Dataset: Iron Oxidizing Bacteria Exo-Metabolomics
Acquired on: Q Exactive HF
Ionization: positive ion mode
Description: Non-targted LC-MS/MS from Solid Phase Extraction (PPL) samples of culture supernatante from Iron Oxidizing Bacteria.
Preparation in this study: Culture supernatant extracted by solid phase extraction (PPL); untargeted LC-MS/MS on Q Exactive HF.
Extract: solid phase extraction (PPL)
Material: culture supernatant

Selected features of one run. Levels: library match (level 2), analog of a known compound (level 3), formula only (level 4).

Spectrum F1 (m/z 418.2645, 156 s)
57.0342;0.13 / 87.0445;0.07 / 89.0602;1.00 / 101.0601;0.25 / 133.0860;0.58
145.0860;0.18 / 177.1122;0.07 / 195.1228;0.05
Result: C17H40NO10+; most likely C17H36O10 as [M+NH4]+. No structure assigned. Likely class: Glycerolipids.
Assigned peaks: 57.0342: C3H5O+; 87.0445: C4H7O2+; 89.0602: C4H9O2+; 101.0601: C5H9O2+; 133.0860: C6H13O3+; 145.0860: C7H13O3+; 177.1122: C8H17O4+; 195.1228: C8H19O5+
Ranked candidates for C17H36O10 [M+NH4]+: OCCOCCOCCOCCOCCOCC(O)COCCOCCO (in silico) 0.08; OCCOCCOCCOCCOCC(O)COCCOCCOCCO (in silico) 0.07; not listed 0.85

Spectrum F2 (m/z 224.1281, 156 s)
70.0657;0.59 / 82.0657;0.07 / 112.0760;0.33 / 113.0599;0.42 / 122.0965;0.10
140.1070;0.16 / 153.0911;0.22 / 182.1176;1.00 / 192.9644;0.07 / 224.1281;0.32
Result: The ion is C12H18NO3+.
Assigned peaks: 70.0657: C4H8N+; 82.0657: C5H8N+; 112.0760: C6H10NO+; 113.0599: C6H9O2+; 122.0965: C8H12N+; 140.1070: C8H14NO+ (loss of C4H4O2); 153.0911: C9H13O2+ (loss of C3H5NO); 182.1176: C10H16NO2+ (loss of C2H2O); 224.1281: C12H18NO3+ (precursor)

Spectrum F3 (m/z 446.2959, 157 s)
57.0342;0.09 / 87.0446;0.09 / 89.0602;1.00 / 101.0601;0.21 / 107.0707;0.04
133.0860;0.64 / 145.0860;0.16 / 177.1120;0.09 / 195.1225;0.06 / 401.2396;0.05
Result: C19H44NO10+; most likely C19H40O10 as [M+NH4]+. No structure assigned.
Assigned peaks: 57.0342: C3H5O+; 87.0446: C4H7O2+; 89.0602: C4H9O2+; 101.0601: C5H9O2+; 107.0707: C4H11O3+; 133.0860: C6H13O3+; 145.0860: C7H13O3+; 177.1120: C8H17O4+; 195.1225: C8H19O5+; 401.2396: C17H37O10+ (loss of C2H7N)

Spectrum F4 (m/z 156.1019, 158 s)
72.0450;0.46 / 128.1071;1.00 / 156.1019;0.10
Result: The ion is C8H14NO2+.
Assigned peaks: 72.0450: C3H6NO+ (loss of C5H8O); 128.1071: C7H14NO+ (loss of CO); 156.1019: C8H14NO2+ (precursor)

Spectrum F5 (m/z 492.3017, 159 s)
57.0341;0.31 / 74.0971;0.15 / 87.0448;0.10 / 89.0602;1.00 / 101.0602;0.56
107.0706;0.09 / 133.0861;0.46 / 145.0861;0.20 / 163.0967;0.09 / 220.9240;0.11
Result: C20H46NO12+; most likely C20H42O12 as [M+NH4]+. No structure assigned.
Assigned peaks: 57.0341: C3H5O+; 87.0448: C4H7O2+; 89.0602: C4H9O2+; 101.0602: C5H9O2+; 107.0706: C4H11O3+; 133.0861: C6H13O3+; 145.0861: C7H13O3+; 163.0967: C7H15O4+
Ranked candidates for C20H42O12 [M+NH4]+: OCCOCCOCCOCC(O)COCCOCC(O)COCCOCCOCCO (in silico) 0.14; not listed 0.86

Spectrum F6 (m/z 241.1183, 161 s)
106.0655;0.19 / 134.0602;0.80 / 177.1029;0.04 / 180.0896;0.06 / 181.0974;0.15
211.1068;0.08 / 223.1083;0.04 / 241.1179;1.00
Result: C11H17N2O4+; most likely C11H16N2O4 as [M+H]+. No structure assigned.
Assigned peaks: 106.0655: C7H8N+; 134.0602: C8H8NO+; 177.1029: C10H13N2O+ (loss of CH2O2 + H2O); 181.0974: C9H13N2O2+ (loss of C2H4O2); 223.1083: C11H15N2O3+ (loss of H2O); 241.1179: C11H17N2O4+ (precursor)

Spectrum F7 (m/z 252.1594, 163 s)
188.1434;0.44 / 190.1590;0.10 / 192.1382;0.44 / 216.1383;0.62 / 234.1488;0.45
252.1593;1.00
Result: C14H22NO3+; most likely C14H21NO3 as [M+H]+. No structure assigned.
Assigned peaks: 188.1434: C13H18N+ (loss of CH2O2 + H2O); 190.1590: C13H20N+ (loss of CH2O3); 192.1382: C12H18NO+ (loss of C2H4O2); 216.1383: C14H18NO+ (loss of 2 H2O); 234.1488: C14H20NO2+ (loss of H2O); 252.1593: C14H22NO3+ (precursor)

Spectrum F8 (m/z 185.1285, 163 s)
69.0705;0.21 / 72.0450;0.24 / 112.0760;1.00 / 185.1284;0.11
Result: The ion is C9H17N2O2+.
Assigned peaks: 69.0705: C5H9+; 72.0450: C3H6NO+; 112.0760: C6H10NO+ (loss of C3H7NO); 185.1284: C9H17N2O2+ (precursor)

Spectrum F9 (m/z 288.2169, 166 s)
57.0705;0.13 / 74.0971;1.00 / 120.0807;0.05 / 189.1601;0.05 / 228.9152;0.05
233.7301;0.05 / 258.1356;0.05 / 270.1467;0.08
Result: The ion is C15H30NO4+.
Assigned peaks: 57.0705: C4H9+; 74.0971: C4H12N+; 120.0807: C8H10N+

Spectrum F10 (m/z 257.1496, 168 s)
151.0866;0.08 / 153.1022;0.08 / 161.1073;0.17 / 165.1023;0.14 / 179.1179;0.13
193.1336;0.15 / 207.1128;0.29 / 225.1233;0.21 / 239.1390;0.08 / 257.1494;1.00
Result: C12H21N2O4+; most likely C12H20N2O4 as [M+H]+. No structure assigned.
Assigned peaks: 151.0866: C8H11N2O+; 153.1022: C8H13N2O+; 161.1073: C10H13N2+ (loss of C2H8O4); 165.1023: C9H13N2O+ (loss of C3H8O3); 179.1179: C10H15N2O+ (loss of C2H6O3); 193.1336: C11H17N2O+ (loss of CH2O2 + H2O); 207.1128: C11H15N2O2+ (loss of CH6O2); 225.1233: C11H17N2O3+ (loss of CH4O); 239.1390: C12H19N2O3+ (loss of H2O); 257.1494: C12H21N2O4+ (precursor)

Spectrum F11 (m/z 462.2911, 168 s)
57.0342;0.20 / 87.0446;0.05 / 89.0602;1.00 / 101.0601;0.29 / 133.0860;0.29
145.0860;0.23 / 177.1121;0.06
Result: C19H44NO11+; most likely C19H40O11 as [M+NH4]+. No structure assigned. Likely class: Glycerolipids.
Assigned peaks: 57.0342: C3H5O+; 87.0446: C4H7O2+; 89.0602: C4H9O2+; 101.0601: C5H9O2+; 133.0860: C6H13O3+; 145.0860: C7H13O3+; 177.1121: C8H17O4+
Ranked candidates for C19H40O11 [M+NH4]+: OCCOCCOCCOCCOCC(O)COCCOCCOCCOCCO (in silico) 0.06; OCCOCCOCCOCCOCCOCC(O)COCCOCCOCCO (in silico) 0.05; not listed 0.89

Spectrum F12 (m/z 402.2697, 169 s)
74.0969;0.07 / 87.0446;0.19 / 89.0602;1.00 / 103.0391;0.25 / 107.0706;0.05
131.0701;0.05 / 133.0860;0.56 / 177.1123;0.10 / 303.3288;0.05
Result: C17H40NO9+; most likely C17H36O9 as [M+NH4]+. No structure assigned.
Assigned peaks: 87.0446: C4H7O2+; 89.0602: C4H9O2+; 103.0391: C4H7O3+; 107.0706: C4H11O3+; 131.0701: C6H11O3+; 133.0860: C6H13O3+; 177.1123: C8H17O4+
Ranked candidates for C17H36O9 [M+NH4]+: COCCOCCOCCOCCOCCOCCOCCOCCO 0.23; OCCOCCOCCOCCCOCCOCCOCCOCCO (in silico) 0.06; OCCOCCOCCCOCCOCCOCCOCCOCCO (in silico) 0.03; not listed 0.68

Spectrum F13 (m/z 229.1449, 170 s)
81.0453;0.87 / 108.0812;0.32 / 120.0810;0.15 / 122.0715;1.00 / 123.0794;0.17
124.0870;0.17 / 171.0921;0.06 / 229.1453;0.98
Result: C13H17N4+; most likely C13H16N4 as [M+H]+. No structure assigned.
Assigned peaks: 81.0453: C4H5N2+; 108.0812: C7H10N+; 120.0810: C8H10N+; 122.0715: C6H8N3+; 123.0794: C6H9N3+•; 124.0870: C6H10N3+; 171.0921: C11H11N2+ (loss of C2H6N2); 229.1453: C13H17N4+ (precursor)
Ranked candidates for C13H16N4 [M+H]+: Cc1ncc(CN(C)c2ccccc2)c(N)n1 (in silico) 0.08; 2-methyl-5-[(2-methylanilino)methyl]pyrimidin-4-amine, Cc1ncc(CNc2ccccc2C)c(N)n1 0.03; not listed 0.89

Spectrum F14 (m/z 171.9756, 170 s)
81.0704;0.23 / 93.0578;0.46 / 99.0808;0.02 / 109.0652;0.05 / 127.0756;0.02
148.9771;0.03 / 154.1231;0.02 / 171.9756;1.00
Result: C6H7BrN+; most likely C6H6BrN as [M+H]+. No structure assigned.
Assigned peaks: 93.0578: C6H7N+•; 171.9756: C6H7BrN+ (precursor)
Ranked candidates for C6H6BrN [M+H]+: 4-bromoaniline, Nc1ccc(Br)cc1 0.13; 3-bromoaniline, Nc1cccc(Br)c1 0.04; not listed 0.83

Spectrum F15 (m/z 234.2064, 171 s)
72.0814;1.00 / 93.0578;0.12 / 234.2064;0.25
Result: C12H28NO3+; most likely C12H27NO3 as [M+H]+. No structure assigned.
Assigned peaks: 72.0814: C4H10N+; 234.2064: C12H28NO3+ (precursor)
Ranked candidates for C12H27NO3 [M+H]+: 2-[2-(2-butoxyethoxy)ethoxy]-N,N-dimethylethanamine, CCCCOCCOCCOCCN(C)C 0.36; 2-[2-(2-butoxyethoxy)ethoxy]-N-ethylethanamine, CCCCOCCOCCOCCNCC 0.08; not listed 0.56

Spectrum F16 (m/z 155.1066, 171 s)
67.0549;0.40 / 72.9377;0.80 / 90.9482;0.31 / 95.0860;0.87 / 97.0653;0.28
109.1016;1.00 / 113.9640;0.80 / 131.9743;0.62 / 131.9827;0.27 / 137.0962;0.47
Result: The ion is C9H15O2+.
Assigned peaks: 67.0549: C5H7+ (loss of C4H8O2); 95.0860: C7H11+ (loss of C2H4O2); 97.0653: C6H9O+ (loss of C3H6O); 109.1016: C8H13+ (loss of CH2O2); 137.0962: C9H13O+ (loss of H2O)
Ranked candidates: 5-pentyl-3H-furan-2-one, CCCCCC1=CCC(=O)O1 as [M+H]+ 0.09; 4-oxononanoic acid, CCCCCC(=O)CCC(=O)O as [M+H-H2O]+ 0.06; not listed 0.85

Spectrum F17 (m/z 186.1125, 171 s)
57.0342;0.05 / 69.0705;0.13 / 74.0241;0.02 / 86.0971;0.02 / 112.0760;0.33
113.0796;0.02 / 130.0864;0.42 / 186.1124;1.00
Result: Level 3: related to the [M+H]+ ion of 1-Acetylpiperidine-4-carboxylic acid, CC(=O)N1CCC(C(=O)O)CC1, with +CH2 (+14.0157 Da). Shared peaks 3, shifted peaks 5. Likely C9H15NO3, observed as [M+H]+. Suggests one more CH2 (methylated form or homolog). The link is tentative.
Assigned peaks: 57.0342: C3H5O+; 69.0705: C5H9+; 112.0760: C6H10NO+ (loss of C3H6O2); 130.0864: C6H12NO2+ (loss of C3H4O); 186.1124: C9H16NO3+ (precursor)

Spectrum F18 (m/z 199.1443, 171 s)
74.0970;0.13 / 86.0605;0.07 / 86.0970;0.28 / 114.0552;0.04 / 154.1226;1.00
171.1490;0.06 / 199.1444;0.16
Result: The ion is C10H19N2O2+.
Assigned peaks: 74.0970: C4H12N+; 86.0605: C4H8NO+; 86.0970: C5H12N+; 114.0552: C5H8NO2+ (loss of C5H11N); 154.1226: C9H16NO+ (loss of CH3NO); 171.1490: C9H19N2O+ (loss of CO); 199.1444: C10H19N2O2+ (precursor)

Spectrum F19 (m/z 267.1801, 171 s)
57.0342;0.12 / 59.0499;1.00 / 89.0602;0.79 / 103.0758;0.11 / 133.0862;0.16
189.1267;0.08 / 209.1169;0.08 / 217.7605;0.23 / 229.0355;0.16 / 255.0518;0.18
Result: C12H27O6+; most likely C12H26O6 as [M+H]+. No structure assigned. Likely class: Organooxygen compounds.
Assigned peaks: 57.0342: C3H5O+; 59.0499: C3H7O+; 89.0602: C4H9O2+; 103.0758: C5H11O2+; 133.0862: C6H13O3+
Ranked candidates for C12H26O6 [M+H]+: CC(O)COCCOCCOCCOCC(C)O 0.08; CC(CO)OCCOCCOCCOC(C)CO 0.05; OCCCOCCOCCOCCOCCCO 0.05; CC(CO)OCC(C)OCCOCCOCCO (in silico) 0.04; CC(O)COC(C)COCCOCCOCCO (in silico) 0.03; not listed 0.75

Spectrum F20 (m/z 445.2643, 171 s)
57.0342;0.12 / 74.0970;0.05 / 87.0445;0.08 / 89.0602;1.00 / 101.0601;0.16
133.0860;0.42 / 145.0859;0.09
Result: C19H41O11+; most likely C19H40O11 as [M+H]+. No structure assigned. Likely class: Glycerolipids.
Assigned peaks: 57.0342: C3H5O+; 87.0445: C4H7O2+; 89.0602: C4H9O2+; 101.0601: C5H9O2+; 133.0860: C6H13O3+; 145.0859: C7H13O3+

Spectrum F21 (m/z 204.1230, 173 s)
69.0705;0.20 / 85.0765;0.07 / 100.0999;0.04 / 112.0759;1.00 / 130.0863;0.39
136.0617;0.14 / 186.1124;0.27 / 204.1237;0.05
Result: The ion is C9H18NO4+.
Assigned peaks: 69.0705: C5H9+; 112.0759: C6H10NO+ (loss of C3H8O3); 130.0863: C6H12NO2+ (loss of C3H6O2); 136.0617: C4H10NO4+ (loss of C5H8); 186.1124: C9H16NO3+ (loss of H2O); 204.1237: C9H18NO4+ (precursor)

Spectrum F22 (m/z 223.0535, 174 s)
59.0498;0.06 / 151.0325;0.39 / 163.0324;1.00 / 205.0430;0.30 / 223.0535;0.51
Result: C10H11N2O2S+; most likely C10H10N2O2S as [M+H]+. No structure assigned.
Assigned peaks: 59.0498: C3H7O+; 151.0325: C7H7N2S+ (loss of C3H4O2); 163.0324: C8H7N2S+ (loss of C2H4O2); 205.0430: C10H9N2OS+ (loss of H2O); 223.0535: C10H11N2O2S+ (precursor)
Ranked candidates for C10H10N2O2S [M+H]+: 3-(1,3-benzothiazol-2-ylamino)propanoic acid, O=C(O)CCNc1nc2ccccc2s1 0.43; not listed 0.57

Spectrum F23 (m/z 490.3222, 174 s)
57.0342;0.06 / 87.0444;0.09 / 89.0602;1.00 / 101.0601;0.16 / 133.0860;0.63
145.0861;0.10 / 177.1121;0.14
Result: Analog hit: undecaethylene glycol | OCCOCCOCCOCCOCCOCCOCCOCCOCCOCCOCCO | [M+NH4]+ | delta -30.0106 | -CH2O. 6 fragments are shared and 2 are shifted. Likely C21H44O11, observed as [M+NH4]+. Treat the relationship as a lead only.
Assigned peaks: 57.0342: C3H5O+; 87.0444: C4H7O2+; 89.0602: C4H9O2+; 101.0601: C5H9O2+; 133.0860: C6H13O3+; 145.0861: C7H13O3+; 177.1121: C8H17O4+

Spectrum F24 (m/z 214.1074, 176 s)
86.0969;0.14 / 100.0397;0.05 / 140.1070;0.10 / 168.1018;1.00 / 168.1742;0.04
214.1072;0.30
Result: The ion is C10H16NO4+.
Assigned peaks: 86.0969: C5H12N+; 100.0397: C4H6NO2+; 140.1070: C8H14NO+ (loss of C2H2O3); 168.1018: C9H14NO2+ (loss of CH2O2); 214.1072: C10H16NO4+ (precursor)

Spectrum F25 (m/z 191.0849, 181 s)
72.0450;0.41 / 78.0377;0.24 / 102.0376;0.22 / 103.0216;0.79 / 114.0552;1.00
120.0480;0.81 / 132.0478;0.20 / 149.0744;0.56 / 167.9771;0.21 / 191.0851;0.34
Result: The ion is C7H15N2O2S+. Likely class: Carboxylic acids and derivatives.
Assigned peaks: 72.0450: C3H6NO+; 78.0377: C2H8NS+; 102.0376: C4H8NS+ (loss of C3H7NO2); 103.0216: C4H7OS+ (loss of C3H8N2O); 114.0552: C5H8NO2+ (loss of C2H7NS); 120.0480: C4H10NOS+ (loss of C3H5NO); 132.0478: C5H10NOS+ (loss of C2H5NO); 149.0744: C5H13N2OS+ (loss of C2H2O); 191.0851: C7H15N2O2S+ (precursor)

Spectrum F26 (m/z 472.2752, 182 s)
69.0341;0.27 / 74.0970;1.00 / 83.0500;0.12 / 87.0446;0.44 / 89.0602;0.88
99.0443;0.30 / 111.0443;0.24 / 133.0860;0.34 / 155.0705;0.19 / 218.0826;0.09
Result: The ion is C20H42NO11+.
Assigned peaks: 69.0341: C4H5O+; 83.0500: C5H7O+; 87.0446: C4H7O2+; 89.0602: C4H9O2+; 99.0443: C5H7O2+; 111.0443: C6H7O2+; 133.0860: C6H13O3+; 155.0705: C8H11O3+; 218.0826: C12H12NO3+

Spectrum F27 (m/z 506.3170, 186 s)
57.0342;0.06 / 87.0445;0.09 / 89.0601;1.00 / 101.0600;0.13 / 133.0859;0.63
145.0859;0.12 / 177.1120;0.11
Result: C21H48NO12+; most likely C21H44O12 as [M+NH4]+. No structure assigned.
Assigned peaks: 57.0342: C3H5O+; 87.0445: C4H7O2+; 89.0601: C4H9O2+; 101.0600: C5H9O2+; 133.0859: C6H13O3+; 145.0859: C7H13O3+; 177.1120: C8H17O4+
Ranked candidates for C21H44O12 [M+NH4]+: OCCOCCOCCOCCOCCOCC(O)COCCOCCOCCOCCO (in silico) 0.06; OCCOCCOCCOCCOCCOCCOCC(O)COCCOCCOCCO (in silico) 0.06; not listed 0.88

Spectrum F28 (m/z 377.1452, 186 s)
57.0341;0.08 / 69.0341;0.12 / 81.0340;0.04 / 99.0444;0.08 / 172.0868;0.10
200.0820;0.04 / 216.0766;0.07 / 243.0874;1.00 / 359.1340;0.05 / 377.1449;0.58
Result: C17H20N4O6, seen as [M+H]+. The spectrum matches Riboflavin, C(C(O)C(O)C(O)CO)n1c2nc(=O)nc(O)c-2nc2cc(C)c(C)cc21 (MSI level 2). Stereochemistry is not determined.
Assigned peaks: 57.0341: C3H5O+; 69.0341: C4H5O+; 81.0340: C5H5O+; 99.0444: C5H7O2+; 172.0868: C10H10N3+; 200.0820: C11H10N3O+; 216.0766: C11H10N3O2+; 377.1449: C17H21N4O6+ (precursor)

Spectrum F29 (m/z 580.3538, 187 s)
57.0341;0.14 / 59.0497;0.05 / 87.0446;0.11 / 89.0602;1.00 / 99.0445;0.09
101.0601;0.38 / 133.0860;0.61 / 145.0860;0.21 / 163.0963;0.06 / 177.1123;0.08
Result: C24H54NO14+; most likely C24H50O14 as [M+NH4]+. No structure assigned.
Assigned peaks: 57.0341: C3H5O+; 59.0497: C3H7O+; 87.0446: C4H7O2+; 89.0602: C4H9O2+; 99.0445: C5H7O2+; 101.0601: C5H9O2+; 133.0860: C6H13O3+; 145.0860: C7H13O3+; 163.0963: C7H15O4+; 177.1123: C8H17O4+
Ranked candidates for C24H50O14 [M+NH4]+: OCCOCCOCCOCCOCC(O)COCCOCC(O)COCCOCCOCCOCCO (in silico) 0.12; not listed 0.88

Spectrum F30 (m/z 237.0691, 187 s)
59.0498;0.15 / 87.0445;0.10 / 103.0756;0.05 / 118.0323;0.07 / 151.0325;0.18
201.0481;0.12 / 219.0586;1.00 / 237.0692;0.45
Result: C11H13N2O2S+; most likely C11H12N2O2S as [M+H]+. No structure assigned.
Assigned peaks: 59.0498: C3H7O+; 87.0445: C4H7O2+; 118.0323: C4H8NOS+; 151.0325: C7H7N2S+ (loss of C4H6O2); 201.0481: C11H9N2S+ (loss of 2 H2O); 219.0586: C11H11N2OS+ (loss of H2O); 237.0692: C11H13N2O2S+ (precursor)
Ranked candidates for C11H12N2O2S [M+H]+: 4-(1,3-benzothiazol-2-ylamino)butanoic acid, O=C(O)CCCNc1nc2ccccc2s1 0.17; not listed 0.83

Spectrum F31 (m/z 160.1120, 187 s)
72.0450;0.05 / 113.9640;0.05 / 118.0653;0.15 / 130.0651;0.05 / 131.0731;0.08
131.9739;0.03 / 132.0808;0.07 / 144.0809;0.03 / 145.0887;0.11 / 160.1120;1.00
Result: The ion is C11H14N+.
Assigned peaks: 118.0653: C8H8N+ (loss of C3H6); 130.0651: C9H8N+ (loss of C2H6); 131.0731: C9H9N+•; 132.0808: C9H10N+ (loss of C2H4); 144.0809: C10H10N+ (loss of CH4); 145.0887: C10H11N+•; 160.1120: C11H14N+ (precursor)

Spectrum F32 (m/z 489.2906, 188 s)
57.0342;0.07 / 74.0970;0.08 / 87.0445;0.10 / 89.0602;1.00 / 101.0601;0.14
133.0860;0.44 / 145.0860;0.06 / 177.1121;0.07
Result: The ion is C21H45O12+.
Assigned peaks: 57.0342: C3H5O+; 87.0445: C4H7O2+; 89.0602: C4H9O2+; 101.0601: C5H9O2+; 133.0860: C6H13O3+; 145.0860: C7H13O3+; 177.1121: C8H17O4+

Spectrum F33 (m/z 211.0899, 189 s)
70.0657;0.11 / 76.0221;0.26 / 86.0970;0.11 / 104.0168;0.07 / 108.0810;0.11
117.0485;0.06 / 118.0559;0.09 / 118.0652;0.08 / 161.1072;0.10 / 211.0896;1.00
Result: The ion is C10H15N2OS+.
Assigned peaks: 70.0657: C4H8N+; 76.0221: C2H6NS+; 86.0970: C5H12N+; 104.0168: C3H6NOS+; 108.0810: C7H10N+; 117.0485: C4H9N2S+ (loss of C6H6O); 118.0652: C8H8N+ (loss of C2H7NOS); 161.1072: C10H13N2+ (loss of H2OS); 211.0896: C10H15N2OS+ (precursor)

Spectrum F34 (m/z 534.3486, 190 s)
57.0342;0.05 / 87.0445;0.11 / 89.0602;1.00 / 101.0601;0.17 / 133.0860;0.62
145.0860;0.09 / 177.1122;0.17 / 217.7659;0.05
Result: Level 3: related to the [M+NH4]+ ion of undecaethylene glycol, OCCOCCOCCOCCOCCOCCOCCOCCOCCOCCOCCO, with +CH2 (+14.0157 Da). (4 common, 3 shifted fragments) So [M+NH4]+ of C23H48O12. Likely change: one more CH2 (methylated form or homolog). The scaffold is a hypothesis.
Assigned peaks: 87.0445: C4H7O2+; 89.0602: C4H9O2+; 101.0601: C5H9O2+; 133.0860: C6H13O3+; 145.0860: C7H13O3+; 177.1122: C8H17O4+

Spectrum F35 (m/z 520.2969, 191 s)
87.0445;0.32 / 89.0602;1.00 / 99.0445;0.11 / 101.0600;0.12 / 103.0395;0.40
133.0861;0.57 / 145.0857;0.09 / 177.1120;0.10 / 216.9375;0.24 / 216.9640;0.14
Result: C21H46NO13+; most likely C21H42O13 as [M+NH4]+. No structure assigned.
Assigned peaks: 87.0445: C4H7O2+; 89.0602: C4H9O2+; 99.0445: C5H7O2+; 101.0600: C5H9O2+; 103.0395: C4H7O3+; 133.0861: C6H13O3+; 145.0857: C7H13O3+; 177.1120: C8H17O4+

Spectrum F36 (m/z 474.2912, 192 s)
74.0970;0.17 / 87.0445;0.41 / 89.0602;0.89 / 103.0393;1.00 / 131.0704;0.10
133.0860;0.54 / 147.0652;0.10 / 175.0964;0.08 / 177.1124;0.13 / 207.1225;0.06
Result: C20H44NO11+; most likely C20H40O11 as [M+NH4]+. No structure assigned.
Assigned peaks: 87.0445: C4H7O2+; 89.0602: C4H9O2+; 103.0393: C4H7O3+; 131.0704: C6H11O3+; 133.0860: C6H13O3+; 147.0652: C6H11O4+; 175.0964: C8H15O4+; 177.1124: C8H17O4+; 207.1225: C9H19O5+
Ranked candidates for C20H40O11 [M+NH4]+: CCOC(=O)COCCOCCOCCOCCOCCOCCOCCOCCO (in silico) 0.19; not listed 0.81

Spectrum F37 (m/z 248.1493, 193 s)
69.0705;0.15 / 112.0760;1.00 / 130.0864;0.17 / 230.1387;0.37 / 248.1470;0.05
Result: C11H22NO5+; most likely C11H21NO5 as [M+H]+. No structure assigned. Likely class: Piperidines.
Assigned peaks: 69.0705: C5H9+; 112.0760: C6H10NO+; 130.0864: C6H12NO2+; 230.1387: C11H20NO4+ (loss of H2O); 248.1470: C11H22NO5+ (precursor)
Ranked candidates for C11H21NO5 [M+H]+: O=C(OCC(CO)(CO)CO)N1CCCCC1 (in silico) 0.13; not listed 0.87

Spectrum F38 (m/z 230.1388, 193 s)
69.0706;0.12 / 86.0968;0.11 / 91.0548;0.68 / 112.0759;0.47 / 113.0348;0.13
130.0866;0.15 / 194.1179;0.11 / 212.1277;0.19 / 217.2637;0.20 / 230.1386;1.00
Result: The ion is C11H20NO4+.
Assigned peaks: 69.0706: C5H9+; 86.0968: C5H12N+; 91.0548: C7H7+; 112.0759: C6H10NO+; 130.0866: C6H12NO2+; 194.1179: C11H16NO2+ (loss of 2 H2O); 212.1277: C11H18NO3+ (loss of H2O); 230.1386: C11H20NO4+ (precursor)
